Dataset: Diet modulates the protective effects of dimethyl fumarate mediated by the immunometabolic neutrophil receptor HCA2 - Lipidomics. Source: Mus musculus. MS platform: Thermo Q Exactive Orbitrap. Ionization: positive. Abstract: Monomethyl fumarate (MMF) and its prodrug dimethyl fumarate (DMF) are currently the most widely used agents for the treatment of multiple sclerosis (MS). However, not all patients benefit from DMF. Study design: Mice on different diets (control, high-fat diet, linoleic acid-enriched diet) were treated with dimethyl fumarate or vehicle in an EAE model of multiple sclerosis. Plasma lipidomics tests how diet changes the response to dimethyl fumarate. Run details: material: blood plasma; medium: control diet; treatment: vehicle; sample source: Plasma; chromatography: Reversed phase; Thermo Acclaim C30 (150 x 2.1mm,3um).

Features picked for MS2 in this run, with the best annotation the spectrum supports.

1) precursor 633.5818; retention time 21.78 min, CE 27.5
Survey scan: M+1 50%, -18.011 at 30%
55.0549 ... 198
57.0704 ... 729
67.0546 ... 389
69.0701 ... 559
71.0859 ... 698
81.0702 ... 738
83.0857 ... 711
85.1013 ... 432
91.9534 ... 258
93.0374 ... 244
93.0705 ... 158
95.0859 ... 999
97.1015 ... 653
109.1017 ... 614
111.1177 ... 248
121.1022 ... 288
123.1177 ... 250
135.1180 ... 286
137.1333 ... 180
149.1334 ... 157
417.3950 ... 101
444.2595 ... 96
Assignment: Tentative composition C41H77O4+.
Assigned peaks: m/z 417.3950 C25H53O4+ | m/z 149.1334 C11H17+ | m/z 137.1333 C10H17+ | m/z 135.1180 C10H15+ | m/z 123.1177 C9H15+ | m/z 121.1022 C9H13+ | m/z 111.1177 C8H15+ | m/z 109.1017 C8H13+ | m/z 97.1015 C7H13+ | m/z 95.0859 C7H11+ | m/z 93.0705 C7H9+ | m/z 85.1013 C6H13+ | m/z 83.0857 C6H11+ | m/z 81.0702 C6H9+ | m/z 71.0859 C5H11+ | m/z 69.0701 C5H9+ | m/z 67.0546 C5H7+ | m/z 57.0704 C4H9+ | m/z 55.0549 C4H7+

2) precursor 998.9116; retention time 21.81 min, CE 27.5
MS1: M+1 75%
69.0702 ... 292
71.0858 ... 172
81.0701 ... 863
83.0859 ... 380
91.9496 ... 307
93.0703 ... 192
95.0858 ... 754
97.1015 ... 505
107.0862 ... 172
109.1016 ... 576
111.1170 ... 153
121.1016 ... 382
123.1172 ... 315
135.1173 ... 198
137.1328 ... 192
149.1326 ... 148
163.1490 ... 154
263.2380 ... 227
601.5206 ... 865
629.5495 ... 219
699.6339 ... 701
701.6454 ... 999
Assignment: [M+NH4]+ of TG 61:4, C64H116O6 (rule-based lipid annotation). Sum composition; the individual chains are not resolved.
Assigned peaks: m/z 701.6454 C46H85O4+ | m/z 699.6339 C46H83O4+ | m/z 629.5495 C41H73O4+ | m/z 601.5206 C39H69O4+ | m/z 263.2380 C18H31O+ | m/z 163.1490 C12H19+ | m/z 149.1326 C11H17+ | m/z 137.1328 C10H17+ | m/z 135.1173 C10H15+ | m/z 123.1172 C9H15+ | m/z 121.1016 C9H13+ | m/z 111.1170 C8H15+ | m/z 109.1016 C8H13+ | m/z 107.0862 C8H11+ | m/z 97.1015 C7H13+ | m/z 95.0858 C7H11+ | m/z 93.0703 C7H9+ | m/z 83.0859 C6H11+ | m/z 81.0701 C6H9+ | m/z 71.0858 C5H11+ | m/z 69.0702 C5H9+

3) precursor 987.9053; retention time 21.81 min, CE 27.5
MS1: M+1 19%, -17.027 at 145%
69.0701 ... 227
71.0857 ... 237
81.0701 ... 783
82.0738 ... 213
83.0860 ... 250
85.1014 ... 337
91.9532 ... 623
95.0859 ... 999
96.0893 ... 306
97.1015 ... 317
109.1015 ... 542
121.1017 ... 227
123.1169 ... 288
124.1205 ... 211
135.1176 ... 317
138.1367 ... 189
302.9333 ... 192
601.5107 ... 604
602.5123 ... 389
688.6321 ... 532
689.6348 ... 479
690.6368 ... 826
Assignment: Ion formula C62H119N2O6+; adduct and structure open. Another ion of the same compound would help confirm this. (p = 0.97).
Assigned peaks: m/z 690.6368 C44H84NO4+ | m/z 689.6348 C44H83NO4+• | m/z 602.5123 C38H68NO4+ | m/z 601.5107 C38H67NO4+• | m/z 135.1176 C10H15+ | m/z 123.1169 C9H15+ | m/z 121.1017 C9H13+ | m/z 109.1015 C8H13+ | m/z 97.1015 C7H13+ | m/z 95.0859 C7H11+ | m/z 85.1014 C6H13+ | m/z 83.0860 C6H11+ | m/z 81.0701 C6H9+ | m/z 71.0857 C5H11+ | m/z 69.0701 C5H9+

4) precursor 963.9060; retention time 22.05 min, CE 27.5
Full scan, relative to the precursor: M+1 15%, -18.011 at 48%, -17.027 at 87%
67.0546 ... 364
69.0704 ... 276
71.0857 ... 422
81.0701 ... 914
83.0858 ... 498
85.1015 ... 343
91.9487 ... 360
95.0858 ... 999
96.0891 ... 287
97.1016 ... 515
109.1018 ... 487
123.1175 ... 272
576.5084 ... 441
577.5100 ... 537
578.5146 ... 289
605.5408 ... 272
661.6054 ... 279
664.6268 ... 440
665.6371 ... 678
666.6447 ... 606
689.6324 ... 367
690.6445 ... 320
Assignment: Ion formula C60H119N2O6+; adduct and structure open. Another ion of the same compound would help confirm this. (p = 0.92).
Assigned peaks: m/z 690.6445 C44H84NO4+ | m/z 689.6324 C44H83NO4+• | m/z 666.6447 C42H84NO4+ | m/z 664.6268 C42H82NO4+ | m/z 661.6054 C42H79NO4+• | m/z 605.5408 C38H71NO4+• | m/z 578.5146 C36H68NO4+ | m/z 577.5100 C36H67NO4+• | m/z 123.1175 C9H15+ | m/z 109.1018 C8H13+ | m/z 97.1016 C7H13+ | m/z 95.0858 C7H11+ | m/z 85.1015 C6H13+ | m/z 83.0858 C6H11+ | m/z 81.0701 C6H9+ | m/z 71.0857 C5H11+ | m/z 69.0704 C5H9+ | m/z 67.0546 C5H7+

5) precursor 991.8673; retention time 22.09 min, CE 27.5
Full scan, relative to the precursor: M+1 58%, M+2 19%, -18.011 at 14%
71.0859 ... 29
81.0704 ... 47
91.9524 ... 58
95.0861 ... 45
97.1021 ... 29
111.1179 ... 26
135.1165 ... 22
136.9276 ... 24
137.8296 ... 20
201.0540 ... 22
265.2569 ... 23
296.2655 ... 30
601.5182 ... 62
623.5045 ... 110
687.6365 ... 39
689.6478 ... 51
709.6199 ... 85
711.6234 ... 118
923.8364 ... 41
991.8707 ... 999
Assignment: Tentative composition C63H116NaO6+.
Assigned peaks: m/z 991.8707 C63H116NaO6+ (precursor) | m/z 923.8364 C59H112NaO5+ (loss of C4H4O) | m/z 711.6234 C45H84NaO4+ | m/z 709.6199 C47H81O4+ | m/z 623.5045 C39H68NaO4+ | m/z 135.1165 C10H15+ | m/z 111.1179 C8H15+ | m/z 97.1021 C7H13+ | m/z 95.0861 C7H11+ | m/z 81.0704 C6H9+ | m/z 71.0859 C5H11+

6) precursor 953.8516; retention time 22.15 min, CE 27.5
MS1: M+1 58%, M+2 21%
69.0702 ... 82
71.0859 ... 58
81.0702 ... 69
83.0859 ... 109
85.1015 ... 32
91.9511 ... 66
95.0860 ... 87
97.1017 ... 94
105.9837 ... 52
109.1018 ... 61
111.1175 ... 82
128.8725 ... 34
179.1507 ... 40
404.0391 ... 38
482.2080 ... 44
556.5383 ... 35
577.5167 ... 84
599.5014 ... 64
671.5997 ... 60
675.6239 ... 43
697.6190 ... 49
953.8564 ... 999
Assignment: Tentative composition C60H114NaO6+.
Assigned peaks: m/z 953.8564 C60H114NaO6+ (precursor) | m/z 675.6239 C42H84NaO4+ | m/z 599.5014 C37H68NaO4+ | m/z 111.1175 C8H15+ | m/z 109.1018 C8H13+ | m/z 97.1017 C7H13+ | m/z 95.0860 C7H11+ | m/z 85.1015 C6H13+ | m/z 83.0859 C6H11+ | m/z 81.0702 C6H9+ | m/z 71.0859 C5H11+ | m/z 69.0702 C5H9+

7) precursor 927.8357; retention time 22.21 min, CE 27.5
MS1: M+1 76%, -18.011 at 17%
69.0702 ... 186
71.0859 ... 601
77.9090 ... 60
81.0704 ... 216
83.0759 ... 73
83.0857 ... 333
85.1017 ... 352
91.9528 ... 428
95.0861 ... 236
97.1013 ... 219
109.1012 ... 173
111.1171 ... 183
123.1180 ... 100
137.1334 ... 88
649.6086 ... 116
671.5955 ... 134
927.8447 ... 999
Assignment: Tentative composition C58H112NaO6+.
Assigned peaks: m/z 927.8447 C58H112NaO6+ (precursor) | m/z 671.5955 C42H80NaO4+ | m/z 649.6086 C40H82NaO4+ | m/z 137.1334 C10H17+ | m/z 123.1180 C9H15+ | m/z 111.1171 C8H15+ | m/z 109.1012 C8H13+ | m/z 97.1013 C7H13+ | m/z 95.0861 C7H11+ | m/z 85.1017 C6H13+ | m/z 83.0857 C6H11+ | m/z 81.0704 C6H9+ | m/z 71.0859 C5H11+ | m/z 69.0702 C5H9+

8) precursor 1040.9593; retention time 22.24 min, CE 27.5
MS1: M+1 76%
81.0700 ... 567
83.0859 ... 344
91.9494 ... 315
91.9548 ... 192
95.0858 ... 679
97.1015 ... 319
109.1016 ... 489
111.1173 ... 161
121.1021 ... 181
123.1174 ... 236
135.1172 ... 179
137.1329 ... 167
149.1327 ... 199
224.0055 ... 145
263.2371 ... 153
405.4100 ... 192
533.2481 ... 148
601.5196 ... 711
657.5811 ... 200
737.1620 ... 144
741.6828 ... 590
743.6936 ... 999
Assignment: Tentative composition C67H126NO6+.
Assigned peaks: m/z 743.6936 C49H91O4+ | m/z 741.6828 C49H89O4+ | m/z 657.5811 C43H77O4+ | m/z 601.5196 C39H69O4+ | m/z 405.4100 C28H53O+ | m/z 263.2371 C18H31O+ | m/z 149.1327 C11H17+ | m/z 137.1329 C10H17+ | m/z 135.1172 C10H15+ | m/z 123.1174 C9H15+ | m/z 121.1021 C9H13+ | m/z 111.1173 C8H15+ | m/z 109.1016 C8H13+ | m/z 97.1015 C7H13+ | m/z 95.0858 C7H11+ | m/z 83.0859 C6H11+ | m/z 81.0700 C6H9+
